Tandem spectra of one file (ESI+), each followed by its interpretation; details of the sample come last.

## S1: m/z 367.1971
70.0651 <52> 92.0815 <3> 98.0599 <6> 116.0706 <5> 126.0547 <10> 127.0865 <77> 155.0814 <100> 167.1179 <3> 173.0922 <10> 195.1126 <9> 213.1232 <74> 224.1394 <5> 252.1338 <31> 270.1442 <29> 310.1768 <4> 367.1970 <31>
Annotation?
Composition C17H27N4O5+; not identified further. Confidence 1.00. Retention time: 7.8 min.
Annotated peaks: 70.0651 C4H8N+ | 98.0599 C5H8NO+ | 116.0706 C5H10NO2+ | 126.0547 C6H8NO2+ | 127.0865 C6H11N2O+ | 155.0814 C7H11N2O2+ | 173.0922 C7H13N2O3+ | 195.1126 C10H15N2O2+ | 213.1232 C10H17N2O3+ | 224.1394 C11H18N3O2+ | 252.1338 C12H18N3O3+ | 270.1442 C12H20N3O4+ (C5H7NO lost) | 367.1970 C17H27N4O5+ precursor

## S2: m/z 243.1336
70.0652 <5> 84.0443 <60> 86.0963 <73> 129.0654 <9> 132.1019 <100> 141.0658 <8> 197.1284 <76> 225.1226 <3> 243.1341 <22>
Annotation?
Level 3: related to the [M+H]+ ion of Pyroglutamylvaline, CC(C)C(NC(=O)C1CCC(=O)N1)C(=O)O, with +CH2 (+14.0157 Da). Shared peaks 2, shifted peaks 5. Ion C11H19N2O4+, neutral C11H18N2O4. Suggests one more CH2 (methylated form or homolog). The scaffold is a hypothesis. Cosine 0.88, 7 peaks. Retention time: 7.8 min.
Annotated peaks: 70.0652 C4H8N+ | 84.0443 C4H6NO+ | 86.0963 C5H12N+ | 129.0654 C5H9N2O2+ | 132.1019 C6H14NO2+ | 197.1284 C10H17N2O2+ (CH2O2 lost) | 225.1226 C11H17N2O3+ (H2O lost) | 243.1341 C11H19N2O4+ precursor

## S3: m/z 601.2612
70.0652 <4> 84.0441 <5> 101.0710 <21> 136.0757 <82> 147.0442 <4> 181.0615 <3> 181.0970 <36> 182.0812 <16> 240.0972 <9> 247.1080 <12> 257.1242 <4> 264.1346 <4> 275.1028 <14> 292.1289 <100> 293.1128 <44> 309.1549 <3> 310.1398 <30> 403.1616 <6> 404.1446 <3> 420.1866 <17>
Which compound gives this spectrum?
C28H37N6O9+; most likely C28H36N6O9 as [M+H]+. No structure assigned. Confidence 1.00. Retention time: 7.8 min.
Ranked candidates for C28H36N6O9 [M+H]+: NC(=O)CCC(NC(=O)C(N)Cc1ccc(O)cc1)C(=O)NC(CCC(N)=O)C(=O)NC(Cc1ccc(O)cc1)C(=O)O (in silico): 0.22 | other: 0.78
Annotated peaks: 84.0441 C4H6NO+ | 101.0710 C4H9N2O+ | 136.0757 C8H10NO+ | 181.0970 C9H13N2O2+ | 182.0812 C9H12NO3+ | 240.0972 C10H14N3O4+ | 247.1080 C13H15N2O3+ | 257.1242 C10H17N4O4+ | 275.1028 C14H15N2O4+ | 292.1289 C14H18N3O4+ | 293.1128 C14H17N2O5+ | 310.1398 C14H20N3O5+ | 403.1616 C19H23N4O6+ | 420.1866 C19H26N5O6+

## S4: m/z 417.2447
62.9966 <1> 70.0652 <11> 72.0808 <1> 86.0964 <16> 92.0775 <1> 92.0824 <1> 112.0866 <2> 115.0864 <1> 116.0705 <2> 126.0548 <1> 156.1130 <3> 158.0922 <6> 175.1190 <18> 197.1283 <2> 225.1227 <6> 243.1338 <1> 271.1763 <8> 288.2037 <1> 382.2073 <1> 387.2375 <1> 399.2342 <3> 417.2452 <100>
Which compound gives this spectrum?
Level 3: related to the [M+H]+ ion of isoleucylarginine, CCC(C)C(N)C(=O)NC(CCCN=C(N)N)C(=O)O, with +C5H7NO3 (+129.0426 Da). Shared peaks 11, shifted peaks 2. Formula C17H32N6O6, [M+H]+. The link is tentative. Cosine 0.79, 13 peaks. Retention time: 7.9 min.
Annotated peaks: 70.0652 C4H8N+ | 72.0808 C4H10N+ | 86.0964 C5H12N+ | 112.0866 C5H10N3+ | 115.0864 C5H11N2O+ | 116.0705 C5H10NO2+ | 126.0548 C6H8NO2+ | 156.1130 C7H14N3O+ | 158.0922 C6H12N3O2+ | 175.1190 C6H15N4O2+ | 382.2073 C17H28N5O5+ (H2O + NH3 lost) | 399.2342 C17H31N6O5+ (H2O lost) | 417.2452 C17H33N6O6+ precursor

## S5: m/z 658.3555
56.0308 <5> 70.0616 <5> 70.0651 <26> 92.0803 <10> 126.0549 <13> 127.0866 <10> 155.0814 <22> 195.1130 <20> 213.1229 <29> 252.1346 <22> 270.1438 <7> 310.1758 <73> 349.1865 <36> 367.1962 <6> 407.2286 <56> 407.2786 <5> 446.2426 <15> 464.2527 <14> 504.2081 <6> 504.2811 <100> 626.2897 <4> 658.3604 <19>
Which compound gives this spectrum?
C32H48N7O8+; most likely C32H47N7O8 as [M+H]+. No structure assigned. Confidence 0.96. Retention time: 7.9 min.
Ranked candidates for C32H47N7O8 [M+H]+: NCC(=O)N1CCCC1C(=O)N1CCCC1C(=O)N1CCCC1C(=O)N1CCCC1C(=O)N1CCCC1C(=O)N1CCCC1C(=O)O (in silico): 0.18 | other: 0.82
Annotated peaks: 70.0651 C4H8N+ | 126.0549 C6H8NO2+ | 127.0866 C6H11N2O+ | 155.0814 C7H11N2O2+ | 195.1130 C10H15N2O2+ | 213.1229 C10H17N2O3+ | 252.1346 C12H18N3O3+ | 310.1758 C15H24N3O4+ | 407.2286 C20H31N4O5+ | 407.2786 C24H39O5+ | 504.2081 C23H30N5O8+ | 504.2811 C25H38N5O6+ | 658.3604 C32H48N7O8+ precursor

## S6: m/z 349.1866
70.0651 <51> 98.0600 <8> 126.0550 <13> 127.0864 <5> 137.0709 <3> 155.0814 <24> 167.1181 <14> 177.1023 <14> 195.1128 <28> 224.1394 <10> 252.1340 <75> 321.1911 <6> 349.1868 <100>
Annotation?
C17H25N4O4+; most likely C17H24N4O4 as [M+H]+. No structure assigned. Confidence 0.95. Retention time: 7.9 min.
Ranked candidates: O=C1NCC(=O)N2CCCC2C(=O)N2CCCC2C(=O)N2CCCC12 as [M+H]+ (in silico): 0.14 | O=C(O)C1CCCN1C(=O)CNC(=O)C1CCCN1C(=O)C1CCCN1 as [M+H-H2O]+ (in silico): 0.04 | other: 0.82
Annotated peaks: 70.0651 C4H8N+ | 98.0600 C5H8NO+ | 126.0550 C6H8NO2+ | 127.0864 C6H11N2O+ | 137.0709 C7H9N2O+ | 155.0814 C7H11N2O2+ | 167.1181 C9H15N2O+ | 177.1023 C10H13N2O+ | 195.1128 C10H15N2O2+ | 224.1394 C11H18N3O2+ | 252.1340 C12H18N3O3+ (C5H7NO lost) | 321.1911 C16H25N4O3+ (CO lost) | 349.1868 C17H25N4O4+ precursor

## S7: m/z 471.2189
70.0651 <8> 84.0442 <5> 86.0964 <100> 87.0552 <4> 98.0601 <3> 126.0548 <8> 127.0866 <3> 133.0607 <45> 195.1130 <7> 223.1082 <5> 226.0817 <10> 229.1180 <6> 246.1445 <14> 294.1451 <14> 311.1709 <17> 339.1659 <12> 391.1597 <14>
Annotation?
C19H31N6O8+; most likely C19H30N6O8 as [M+H]+. No structure assigned. Confidence 0.97. Retention time: 8.0 min.
Ranked candidates for C19H30N6O8 [M+H]+: CC(C)CC(NC(=O)C(CC(N)=O)NC(=O)C1CCC(=O)N1)C(=O)NC(CC(N)=O)C(=O)O (in silico): 0.20 | other: 0.80
Annotated peaks: 70.0651 C4H8N+ | 84.0442 C4H6NO+ | 86.0964 C5H12N+ | 126.0548 C6H8NO2+ | 133.0607 C4H9N2O3+ | 195.1130 C10H15N2O2+ | 223.1082 C11H15N2O3+ | 226.0817 C9H12N3O4+ | 229.1180 C10H17N2O4+ | 246.1445 C10H20N3O4+ | 294.1451 C14H20N3O4+ | 339.1659 C15H23N4O5+

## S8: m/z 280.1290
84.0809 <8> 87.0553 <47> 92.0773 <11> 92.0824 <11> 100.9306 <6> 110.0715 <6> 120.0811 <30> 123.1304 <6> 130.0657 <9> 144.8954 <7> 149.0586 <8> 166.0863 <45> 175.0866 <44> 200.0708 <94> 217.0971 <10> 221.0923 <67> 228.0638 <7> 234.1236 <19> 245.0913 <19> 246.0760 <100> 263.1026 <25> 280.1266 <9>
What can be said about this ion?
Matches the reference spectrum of asparaginyl-phenylalanine. Formula C13H17N3O4, ion [M+H]+, structure c1ccccc1CC(NC(=O)C(N)CC(N)=O)C(=O)O. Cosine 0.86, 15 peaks. Retention time: 8.1 min.
Annotated peaks: 87.0553 C3H7N2O+ | 120.0811 C8H10N+ phenylalanine immonium | 130.0657 C9H8N+ | 166.0863 C9H12NO2+ from *NC(Cc1ccccc1)C(=O)O | 175.0866 C10H11N2O+ | 200.0708 C12H10NO2+ (CH8N2O2 lost) | 217.0971 C12H13N2O2+ (CH5NO2 lost) | 221.0923 C11H13N2O3+ from *C(N)C(=O)NC(Cc1ccccc1)C(=O)O | 234.1236 C12H16N3O2+ (CH2O2 lost) | 245.0913 C13H13N2O3+ (H2O + NH3 lost) | 263.1026 C13H15N2O4+ (NH3 lost) | 280.1266 C13H18N3O4+ precursor

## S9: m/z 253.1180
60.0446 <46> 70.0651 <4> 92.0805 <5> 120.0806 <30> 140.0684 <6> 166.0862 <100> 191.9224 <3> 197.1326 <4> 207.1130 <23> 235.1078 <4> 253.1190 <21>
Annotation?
C12H16N2O4, [M+H]+: Ser-phe or an isomer (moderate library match). NC(CO)C(=O)NC(Cc1ccccc1)C(=O)O. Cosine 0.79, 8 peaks. Retention time: 8.1 min.
Annotated peaks: 60.0446 C2H6NO+ | 70.0651 C4H8N+ | 120.0806 C8H10N+ | 166.0862 C9H12NO2+ (C3H5NO2 lost) | 207.1130 C11H15N2O2+ (CH2O2 lost) | 235.1078 C12H15N2O3+ (H2O lost) | 253.1190 C12H17N2O4+ precursor

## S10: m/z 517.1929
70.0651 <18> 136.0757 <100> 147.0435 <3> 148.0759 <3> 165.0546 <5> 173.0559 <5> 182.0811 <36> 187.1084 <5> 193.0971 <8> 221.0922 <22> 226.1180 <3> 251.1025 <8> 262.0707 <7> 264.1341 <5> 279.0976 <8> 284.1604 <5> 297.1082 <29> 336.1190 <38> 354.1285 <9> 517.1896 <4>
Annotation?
C24H29N4O9+; most likely C24H28N4O9 as [M+H]+. No structure assigned. Confidence 0.95. Retention time: 8.1 min.
Ranked candidates for C24H28N4O9 [M+H]+: NC(Cc1ccc(O)cc1)C(=O)NCC(=O)NC(CC(=O)O)C(=O)NC(Cc1ccc(O)cc1)C(=O)O (in silico): 0.18 | other: 0.82
Annotated peaks: 70.0651 C4H8N+ | 136.0757 C8H10NO+ | 165.0546 C9H9O3+ | 173.0559 C6H9N2O4+ | 182.0811 C9H12NO3+ | 187.1084 C8H15N2O3+ | 193.0971 C10H13N2O2+ | 221.0922 C11H13N2O3+ | 251.1025 C12H15N2O4+ | 262.0707 C13H12NO5+ | 264.1341 C13H18N3O3+ | 279.0976 C13H15N2O5+ | 284.1604 C13H22N3O4+ | 297.1082 C13H17N2O6+ | 336.1190 C15H18N3O6+ | 354.1285 C15H20N3O7+ | 517.1896 C24H29N4O9+ precursor

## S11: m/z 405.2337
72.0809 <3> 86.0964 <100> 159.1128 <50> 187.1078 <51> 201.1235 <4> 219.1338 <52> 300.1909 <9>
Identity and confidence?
C17H33N4O7+; most likely C17H32N4O7 as [M+H]+. No structure assigned. Likely class: Polypeptides. Confidence 1.00. Retention time: 8.1 min.
Ranked candidates for C17H32N4O7 [M+H]+: CC(C)CC(NC(=O)C(NC(=O)C(N)CO)C(C)C)C(=O)NC(CO)C(=O)O: 0.44 | CCC(C)C(NC(=O)C(NC(=O)C(N)CO)C(C)C)C(=O)NC(CO)C(=O)O (in silico): 0.04 | other: 0.52
Annotated peaks: 86.0964 C5H12N+ | 159.1128 C7H15N2O2+ | 187.1078 C8H15N2O3+ | 201.1235 C9H17N2O3+ | 219.1338 C9H19N2O4+ | 300.1909 C14H26N3O4+

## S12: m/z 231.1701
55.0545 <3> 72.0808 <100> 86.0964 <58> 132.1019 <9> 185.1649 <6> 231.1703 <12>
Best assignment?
ValylIsoleucine, C11H22N2O3, [M+H]+, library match (level 2). SMILES CCC(C)C(NC(=O)C(N)C(C)C)C(=O)O Isomers are not excluded. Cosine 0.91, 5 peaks. Retention time: 8.1 min.
Annotated peaks: 55.0545 C4H7+ | 72.0808 C4H10N+ | 86.0964 C5H12N+ | 132.1019 C6H14NO2+ (C5H9NO lost) | 185.1649 C10H21N2O+ (CH2O2 lost) | 231.1703 C11H23N2O3+ precursor

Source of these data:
Source: Homo sapiens
Material: saliva
Method: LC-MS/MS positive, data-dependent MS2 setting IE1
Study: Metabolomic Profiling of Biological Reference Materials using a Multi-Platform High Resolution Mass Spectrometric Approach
